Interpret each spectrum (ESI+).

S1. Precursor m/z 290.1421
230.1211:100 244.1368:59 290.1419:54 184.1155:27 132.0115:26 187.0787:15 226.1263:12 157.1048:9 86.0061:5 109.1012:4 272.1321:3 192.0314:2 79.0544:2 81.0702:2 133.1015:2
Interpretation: C13H24NO4S+; most likely C13H23NO4S as [M+H]+. No structure assigned. Retention 3.1 min.
Annotated peaks: 86.0061 C3H4NS+; 109.1012 C8H13+; 132.0115 C4H6NO2S+; 157.1048 C9H17S+; 184.1155 C10H18NS+; 187.0787 C9H15O2S+; 226.1263 C12H20NOS+ loss of CH2O2 + H2O; 230.1211 C11H20NO2S+ loss of C2H4O2; 244.1368 C12H22NO2S+ loss of CH2O2; 290.1419 C13H24NO4S+ precursor

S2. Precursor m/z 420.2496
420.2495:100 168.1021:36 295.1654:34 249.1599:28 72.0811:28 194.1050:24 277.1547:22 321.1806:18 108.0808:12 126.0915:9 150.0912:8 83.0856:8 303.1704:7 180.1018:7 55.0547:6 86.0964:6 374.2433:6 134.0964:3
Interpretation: Composition C22H34N3O5+; not identified further. Retention 3.1 min.
Annotated peaks: 55.0547 C4H7+; 72.0811 C4H10N+; 83.0856 C6H11+; 86.0964 C5H12N+; 108.0808 C7H10N+; 126.0915 C7H12NO+; 134.0964 C9H12N+; 150.0912 C9H12NO+; 168.1021 C9H14NO2+; 180.1018 C10H14NO2+; 194.1050 C10H14N2O2+•; 249.1599 C14H21N2O2+; 277.1547 C15H21N2O3+; 295.1654 C15H23N2O4+; 303.1704 C17H23N2O3+; 321.1806 C17H25N2O4+ loss of C5H9NO; 374.2433 C21H32N3O3+ loss of CH2O2; 420.2495 C22H34N3O5+ precursor

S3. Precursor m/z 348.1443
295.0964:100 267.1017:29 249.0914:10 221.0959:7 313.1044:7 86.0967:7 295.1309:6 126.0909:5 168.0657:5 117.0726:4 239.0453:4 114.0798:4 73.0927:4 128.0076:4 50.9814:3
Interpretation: C18H22NO6+; most likely C18H18O6 as [M+NH4]+. No structure assigned. Retention 3.1 min.
Annotated peaks: 168.0657 C8H10NO3+; 221.0959 C16H13O+; 249.0914 C17H13O2+ loss of CH9NO4; 267.1017 C17H15O3+ loss of CH7NO3; 295.0964 C18H15O4+ loss of 2 H2O + NH3

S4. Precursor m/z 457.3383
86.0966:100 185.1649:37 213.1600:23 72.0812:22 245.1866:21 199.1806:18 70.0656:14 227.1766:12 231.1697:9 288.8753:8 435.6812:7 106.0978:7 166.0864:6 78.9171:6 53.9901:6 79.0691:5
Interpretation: C23H45N4O5+; most likely C23H44N4O5 as [M+H]+. No structure assigned. Retention 3.1 min.
Annotated peaks: 70.0656 C4H8N+; 72.0812 C4H10N+; 86.0966 C5H12N+; 106.0978 C3H12N3O+; 166.0864 C9H12NO2+; 185.1649 C10H21N2O+; 199.1806 C11H23N2O+; 213.1600 C11H21N2O2+; 231.1697 C11H23N2O3+; 245.1866 C12H25N2O3+

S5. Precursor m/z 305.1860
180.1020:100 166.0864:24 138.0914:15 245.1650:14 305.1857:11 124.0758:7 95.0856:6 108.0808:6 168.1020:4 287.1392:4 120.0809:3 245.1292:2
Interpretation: Composition C17H25N2O3+; not identified further. Retention 3.2 min.
Annotated peaks: 95.0856 C7H11+; 108.0808 C7H10N+; 124.0758 C7H10NO+; 138.0914 C8H12NO+; 166.0864 C9H12NO2+; 180.1020 C10H14NO2+; 245.1650 C15H21N2O+ loss of C2H4O2; 305.1857 C17H25N2O3+ precursor

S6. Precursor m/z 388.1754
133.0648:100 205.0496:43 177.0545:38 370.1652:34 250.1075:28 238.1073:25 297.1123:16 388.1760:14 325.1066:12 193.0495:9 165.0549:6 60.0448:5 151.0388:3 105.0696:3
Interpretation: Ion formula probably C21H26NO6+. Retention 3.2 min.
Annotated peaks: 60.0448 C2H6NO+; 133.0648 C9H9O+; 165.0549 C9H9O3+; 177.0545 C10H9O3+; 193.0495 C10H9O4+; 205.0496 C11H9O4+; 238.1073 C12H16NO4+; 250.1075 C13H16NO4+; 297.1123 C18H17O4+ loss of C3H9NO2; 325.1066 C19H17O5+ loss of C2H9NO; 370.1652 C21H24NO5+ loss of H2O; 388.1760 C21H26NO6+ precursor

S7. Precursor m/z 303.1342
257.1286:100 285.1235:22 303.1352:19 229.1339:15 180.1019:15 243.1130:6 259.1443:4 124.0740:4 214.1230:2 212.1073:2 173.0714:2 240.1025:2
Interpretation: C16H19N2O4+; most likely C16H18N2O4 as [M+H]+. No structure assigned. Retention 3.2 min.
Annotated peaks: 180.1019 C10H14NO2+; 229.1339 C14H17N2O+ loss of C2H2O3; 243.1130 C14H15N2O2+ loss of C2H4O2; 257.1286 C15H17N2O2+ loss of CH2O2; 259.1443 C15H19N2O2+ loss of CO2; 285.1235 C16H17N2O3+ loss of H2O; 303.1352 C16H19N2O4+ precursor
Ranked candidates for C16H18N2O4 [M+H]+: 0.17 C=CC1=C(C)C(=CC2=C(C)C(CCC(=O)O)C(=O)N2)NC1=O; 0.83 none of these

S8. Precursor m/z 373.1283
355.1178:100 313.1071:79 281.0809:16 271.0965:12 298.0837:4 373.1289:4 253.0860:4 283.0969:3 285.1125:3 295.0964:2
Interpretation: Composition C20H21O7+; not identified further. Retention 3.2 min.
Annotated peaks: 271.0965 C16H15O4+; 281.0809 C17H13O4+ loss of C3H8O3; 313.1071 C18H17O5+ loss of C2H4O2; 355.1178 C20H19O6+ loss of H2O; 373.1289 C20H21O7+ precursor

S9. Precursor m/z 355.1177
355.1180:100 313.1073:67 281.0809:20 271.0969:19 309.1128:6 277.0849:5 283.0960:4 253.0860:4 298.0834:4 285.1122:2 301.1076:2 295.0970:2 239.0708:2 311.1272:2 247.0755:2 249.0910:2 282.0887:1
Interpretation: Composition C20H19O6+; not identified further. Retention 3.2 min.
Annotated peaks: 253.0860 C16H13O3+; 271.0969 C16H15O4+ loss of C4H4O2; 281.0809 C17H13O4+ loss of C3H6O2; 283.0960 C17H15O4+ loss of C3H4O2; 309.1128 C19H17O4+ loss of CH2O2; 313.1073 C18H17O5+ loss of C2H2O; 355.1180 C20H19O6+ precursor

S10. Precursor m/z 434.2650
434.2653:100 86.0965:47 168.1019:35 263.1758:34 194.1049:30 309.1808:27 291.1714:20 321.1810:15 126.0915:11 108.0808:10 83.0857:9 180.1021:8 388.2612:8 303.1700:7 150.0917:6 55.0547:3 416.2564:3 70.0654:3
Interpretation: Composition C23H36N3O5+; not identified further. Retention 3.2 min.
Annotated peaks: 55.0547 C4H7+; 70.0654 C4H8N+; 83.0857 C6H11+; 86.0965 C5H12N+; 108.0808 C7H10N+; 126.0915 C7H12NO+; 150.0917 C9H12NO+; 168.1019 C9H14NO2+; 180.1021 C10H14NO2+; 194.1049 C10H14N2O2+•; 263.1758 C15H23N2O2+; 291.1714 C16H23N2O3+; 303.1700 C17H23N2O3+; 309.1808 C16H25N2O4+; 321.1810 C17H25N2O4+; 388.2612 C22H34N3O3+ loss of CH2O2; 434.2653 C23H36N3O5+ precursor

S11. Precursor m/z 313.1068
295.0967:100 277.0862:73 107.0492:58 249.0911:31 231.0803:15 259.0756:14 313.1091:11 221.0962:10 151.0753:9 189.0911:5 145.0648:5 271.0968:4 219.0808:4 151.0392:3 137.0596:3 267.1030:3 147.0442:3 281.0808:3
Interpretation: Composition C18H17O5+; not identified further. May be an in-source fragment of S8. Retention 3.2 min.
Annotated peaks: 107.0492 C7H7O+; 145.0648 C10H9O+; 151.0753 C9H11O2+; 189.0911 C12H13O2+; 219.0808 C16H11O+ loss of C2H6O4; 221.0962 C16H13O+ loss of C2H4O4; 231.0803 C17H11O+ loss of CH6O4; 249.0911 C17H13O2+ loss of CH2O2 + H2O; 259.0756 C18H11O2+ loss of 3 H2O; 271.0968 C16H15O4+ loss of C2H2O; 277.0862 C18H13O3+ loss of 2 H2O; 295.0967 C18H15O4+ loss of H2O; 313.1091 C18H17O5+ precursor

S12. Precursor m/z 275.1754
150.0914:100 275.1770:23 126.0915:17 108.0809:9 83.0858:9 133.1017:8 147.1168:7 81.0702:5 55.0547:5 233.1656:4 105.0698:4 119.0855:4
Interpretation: Ion formula probably C16H23N2O2+. May be an in-source fragment. Retention 3.3 min.
Annotated peaks: 55.0547 C4H7+; 81.0702 C6H9+; 83.0858 C6H11+; 105.0698 C8H9+; 108.0809 C7H10N+; 126.0915 C7H12NO+; 133.1017 C10H13+; 147.1168 C11H15+; 150.0914 C9H12NO+; 233.1656 C14H21N2O+ loss of C2H2O; 275.1770 C16H23N2O2+ precursor

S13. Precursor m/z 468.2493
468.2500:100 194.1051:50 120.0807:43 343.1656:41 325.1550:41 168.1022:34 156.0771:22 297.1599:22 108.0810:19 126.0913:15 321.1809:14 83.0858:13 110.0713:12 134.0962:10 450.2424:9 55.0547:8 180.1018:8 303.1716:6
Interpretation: Ion formula probably C26H34N3O5+. Retention 3.3 min.
Annotated peaks: 55.0547 C4H7+; 83.0858 C6H11+; 108.0810 C7H10N+; 110.0713 C5H8N3+; 120.0807 C8H10N+; 126.0913 C7H12NO+; 134.0962 C9H12N+; 156.0771 C6H10N3O2+; 168.1022 C9H14NO2+; 180.1018 C10H14NO2+; 194.1051 C10H14N2O2+•; 297.1599 C18H21N2O2+; 303.1716 C17H23N2O3+; 321.1809 C17H25N2O4+; 325.1550 C19H21N2O3+; 343.1656 C19H23N2O4+; 468.2500 C26H34N3O5+ precursor

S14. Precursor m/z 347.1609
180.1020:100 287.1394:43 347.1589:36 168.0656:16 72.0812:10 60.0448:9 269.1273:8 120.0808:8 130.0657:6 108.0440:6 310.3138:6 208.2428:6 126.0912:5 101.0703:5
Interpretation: Composition C18H23N2O5+; not identified further. Retention 3.4 min.
Annotated peaks: 60.0448 C2H6NO+; 72.0812 C4H10N+; 101.0703 C4H9N2O+; 108.0440 C6H6NO+; 120.0808 C8H10N+; 126.0912 C7H12NO+; 130.0657 C9H8N+; 168.0656 C8H10NO3+; 180.1020 C10H14NO2+; 287.1394 C16H19N2O3+ loss of C2H4O2; 347.1589 C18H23N2O5+ precursor

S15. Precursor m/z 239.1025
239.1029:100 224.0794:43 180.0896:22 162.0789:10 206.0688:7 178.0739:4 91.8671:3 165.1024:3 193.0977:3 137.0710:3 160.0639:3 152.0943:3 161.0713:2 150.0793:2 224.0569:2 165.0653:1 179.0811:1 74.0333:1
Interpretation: C11H15N2O4+; most likely C11H14N2O4 as [M+H]+. No structure assigned. Retention 3.4 min.
Annotated peaks: 137.0710 C7H9N2O+; 161.0713 C9H9N2O+ loss of C2H6O3; 162.0789 C9H10N2O+•; 165.1024 C9H13N2O+ loss of C2H2O3; 178.0739 C9H10N2O2+•; 180.0896 C9H12N2O2+•; 193.0977 C10H13N2O2+ loss of CH2O2; 206.0688 C10H10N2O3+•; 224.0794 C10H12N2O4+•; 239.1029 C11H15N2O4+ precursor

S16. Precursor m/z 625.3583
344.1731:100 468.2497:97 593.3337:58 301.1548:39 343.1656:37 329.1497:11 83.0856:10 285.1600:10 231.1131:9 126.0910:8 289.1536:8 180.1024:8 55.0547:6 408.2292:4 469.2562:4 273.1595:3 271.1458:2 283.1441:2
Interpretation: C34H49N4O7+; most likely C34H48N4O7 as [M+H]+. No structure assigned. Class: Tetrapyrroles and derivatives. Retention 3.4 min.
Annotated peaks: 55.0547 C4H7+; 83.0856 C6H11+; 126.0910 C7H12NO+; 180.1024 C10H14NO2+; 231.1131 C13H15N2O2+; 285.1600 C17H21N2O2+; 301.1548 C17H21N2O3+; 329.1497 C18H21N2O4+; 343.1656 C19H23N2O4+; 344.1731 C19H24N2O4+•; 408.2292 C24H30N3O3+; 468.2497 C26H34N3O5+; 593.3337 C33H45N4O6+ loss of CH4O

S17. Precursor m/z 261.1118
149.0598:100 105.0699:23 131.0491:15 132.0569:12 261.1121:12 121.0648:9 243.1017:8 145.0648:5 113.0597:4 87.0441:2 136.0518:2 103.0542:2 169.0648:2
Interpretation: Composition C15H17O4+; not identified further. Retention 3.4 min.
Annotated peaks: 105.0699 C8H9+; 113.0597 C6H9O2+; 121.0648 C8H9O+; 131.0491 C9H7O+; 132.0569 C9H8O+•; 145.0648 C10H9O+; 149.0598 C9H9O2+; 243.1017 C15H15O3+ loss of H2O; 261.1121 C15H17O4+ precursor

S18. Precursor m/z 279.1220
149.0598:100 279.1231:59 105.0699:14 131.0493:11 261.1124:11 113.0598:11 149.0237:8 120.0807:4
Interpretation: C15H19O5+; most likely C15H18O5 as [M+H]+. No structure assigned. Retention 3.4 min.
Annotated peaks: 105.0699 C8H9+; 113.0598 C6H9O2+; 131.0493 C9H7O+; 149.0237 C8H5O3+; 149.0598 C9H9O2+; 261.1124 C15H17O4+ loss of H2O; 279.1231 C15H19O5+ precursor
Ranked candidates for C15H18O5 [M+H]+: 0.15 CC(CC(=O)CC(C)c1ccc(C(=O)O)cc1)C(=O)O (in silico); 0.85 none of these

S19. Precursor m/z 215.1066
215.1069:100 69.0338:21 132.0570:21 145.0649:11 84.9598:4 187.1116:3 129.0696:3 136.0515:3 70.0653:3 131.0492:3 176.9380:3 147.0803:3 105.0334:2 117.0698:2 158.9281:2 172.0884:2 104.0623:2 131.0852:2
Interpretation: Precursor ion composition C14H15O2+; no structure assigned. Retention 3.5 min.
Annotated peaks: 69.0338 C4H5O+; 105.0334 C7H5O+; 117.0698 C9H9+ loss of C5H6O2; 129.0696 C10H9+ loss of C4H6O2; 131.0492 C9H7O+ loss of C5H8O; 131.0852 C10H11+ loss of C4H4O2; 132.0570 C9H8O+•; 136.0515 C8H8O2+•; 145.0649 C10H9O+ loss of C4H6O; 147.0803 C10H11O+ loss of C4H4O; 187.1116 C13H15O+ loss of CO; 215.1069 C14H15O2+ precursor

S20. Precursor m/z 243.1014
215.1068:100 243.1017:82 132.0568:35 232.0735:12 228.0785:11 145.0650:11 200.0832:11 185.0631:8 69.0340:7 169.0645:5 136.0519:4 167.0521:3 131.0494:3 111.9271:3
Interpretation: Composition C15H15O3+; not identified further. Retention 3.5 min.
Annotated peaks: 69.0340 C4H5O+; 132.0568 C9H8O+•; 145.0650 C10H9O+ loss of C5H6O2; 169.0645 C12H9O+ loss of C3H6O2; 200.0832 C13H12O2+•; 215.1068 C14H15O2+ loss of CO; 228.0785 C14H12O3+•; 243.1017 C15H15O3+ precursor

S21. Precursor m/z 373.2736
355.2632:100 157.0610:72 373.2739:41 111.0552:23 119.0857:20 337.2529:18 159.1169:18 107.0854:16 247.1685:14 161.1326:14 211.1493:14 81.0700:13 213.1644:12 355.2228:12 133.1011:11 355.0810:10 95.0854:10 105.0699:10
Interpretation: Composition C24H37O3+; not identified further. Retention 3.5 min.
Annotated peaks: 81.0700 C6H9+; 95.0854 C7H11+; 105.0699 C8H9+; 107.0854 C8H11+; 119.0857 C9H11+; 133.1011 C10H13+; 159.1169 C12H15+; 161.1326 C12H17+; 213.1644 C16H21+; 247.1685 C16H23O2+; 337.2529 C24H33O+ loss of 2 H2O; 355.2632 C24H35O2+ loss of H2O; 373.2739 C24H37O3+ precursor

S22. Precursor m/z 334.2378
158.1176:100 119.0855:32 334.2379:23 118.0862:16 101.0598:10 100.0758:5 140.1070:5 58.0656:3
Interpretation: Composition C20H32NO3+; not identified further. Retention 3.5 min.
Annotated peaks: 100.0758 C5H10NO+; 101.0598 C5H9O2+; 118.0862 C5H12NO2+; 119.0855 C9H11+; 140.1070 C8H14NO+; 158.1176 C8H16NO2+; 334.2379 C20H32NO3+ precursor

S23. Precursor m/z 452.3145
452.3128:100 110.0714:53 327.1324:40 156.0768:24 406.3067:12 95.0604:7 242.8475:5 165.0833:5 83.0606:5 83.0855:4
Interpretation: C24H42N3O5+; most likely C24H41N3O5 as [M+H]+. No structure assigned. Class: Carboxylic acids and derivatives. Retention 3.5 min.
Annotated peaks: 83.0606 C4H7N2+; 83.0855 C6H11+; 95.0604 C5H7N2+; 110.0714 C5H8N3+; 156.0768 C6H10N3O2+; 406.3067 C23H40N3O3+ loss of CH2O2; 452.3128 C24H42N3O5+ precursor
Ranked candidates for C24H41N3O5 [M+H]+: 0.13 O=C(O)CCCCCCCCCCCCCCCCC(=O)NC(Cc1cnc[nH]1)C(=O)O (in silico); 0.06 O=C(CCCCCCCC1OC1CCCCCCCCO)NC(Cc1cnc[nH]1)C(=O)O (in silico); 0.81 none of these

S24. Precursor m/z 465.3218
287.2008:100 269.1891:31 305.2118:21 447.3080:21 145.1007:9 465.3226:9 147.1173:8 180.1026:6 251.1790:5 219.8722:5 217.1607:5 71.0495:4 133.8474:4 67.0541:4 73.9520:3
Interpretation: C27H45O6+; most likely C27H44O6 as [M+H]+. No structure assigned. Class: Steroids and steroid derivatives. Retention 3.5 min.
Annotated peaks: 71.0495 C4H7O+; 145.1007 C11H13+; 147.1173 C11H15+; 251.1790 C19H23+; 287.2008 C19H27O2+; 305.2118 C19H29O3+; 465.3226 C27H45O6+ precursor
Ranked candidates for C27H44O6 [M+H]+: 0.30 atroviolacegenin, CC1C2C(CC3C4CC(O)C5CC(O)C(O)CC5(C)C4CCC32C)OC12CCC(CO)CO2; 0.70 none of these

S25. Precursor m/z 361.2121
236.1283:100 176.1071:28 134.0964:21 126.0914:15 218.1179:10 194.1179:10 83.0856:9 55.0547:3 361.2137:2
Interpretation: Formula only (level 4): C20H28N2O4, [M+H]+. Retention 3.6 min.
Annotated peaks: 83.0856 C6H11+; 126.0914 C7H12NO+; 134.0964 C9H12N+; 176.1071 C11H14NO+; 194.1179 C11H16NO2+; 218.1179 C13H16NO2+; 236.1283 C13H18NO3+; 361.2137 C20H29N2O4+ precursor

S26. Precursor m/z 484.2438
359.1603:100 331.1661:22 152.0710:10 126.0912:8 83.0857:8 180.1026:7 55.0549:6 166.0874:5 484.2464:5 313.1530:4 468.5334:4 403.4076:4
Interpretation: Composition C26H34N3O6+; not identified further. Retention 3.6 min.
Annotated peaks: 55.0549 C4H7+; 83.0857 C6H11+; 126.0912 C7H12NO+; 152.0710 C8H10NO2+; 166.0874 C9H12NO2+; 180.1026 C10H14NO2+; 331.1661 C18H23N2O4+; 359.1603 C19H23N2O5+; 484.2464 C26H34N3O6+ precursor

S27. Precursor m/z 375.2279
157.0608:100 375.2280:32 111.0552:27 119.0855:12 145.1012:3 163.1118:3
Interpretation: Composition C21H31N2O4+; not identified further. Retention 3.6 min.
Annotated peaks: 111.0552 C5H7N2O+; 119.0855 C9H11+; 157.0608 C6H9N2O3+; 375.2280 C21H31N2O4+ precursor

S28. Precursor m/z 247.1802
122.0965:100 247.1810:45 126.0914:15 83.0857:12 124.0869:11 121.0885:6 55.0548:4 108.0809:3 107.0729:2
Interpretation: Composition C15H23N2O+; not identified further. Retention 3.6 min.
Annotated peaks: 83.0857 C6H11+; 122.0965 C8H12N+; 126.0914 C7H12NO+; 247.1810 C15H23N2O+ precursor

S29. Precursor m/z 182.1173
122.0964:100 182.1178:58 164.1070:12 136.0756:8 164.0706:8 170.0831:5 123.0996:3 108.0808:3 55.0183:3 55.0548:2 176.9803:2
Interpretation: Composition C10H16NO2+; not identified further. Retention 3.6 min.
Annotated peaks: 122.0964 C8H12N+ loss of C2H4O2; 136.0756 C8H10NO+ loss of C2H6O; 164.1070 C10H14NO+ loss of H2O; 182.1178 C10H16NO2+ precursor

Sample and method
Species: Homo sapiens
Acquired on: Q Exactive
Study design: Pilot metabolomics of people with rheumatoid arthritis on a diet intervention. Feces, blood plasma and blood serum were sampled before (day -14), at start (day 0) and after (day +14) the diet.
Time: 14 days after diet start
Clinical group: rheumatoid arthritis
Material: feces
Treatment: Rox diet
Dataset: Pilot Data - Human Rheumatoid arthritis
Repository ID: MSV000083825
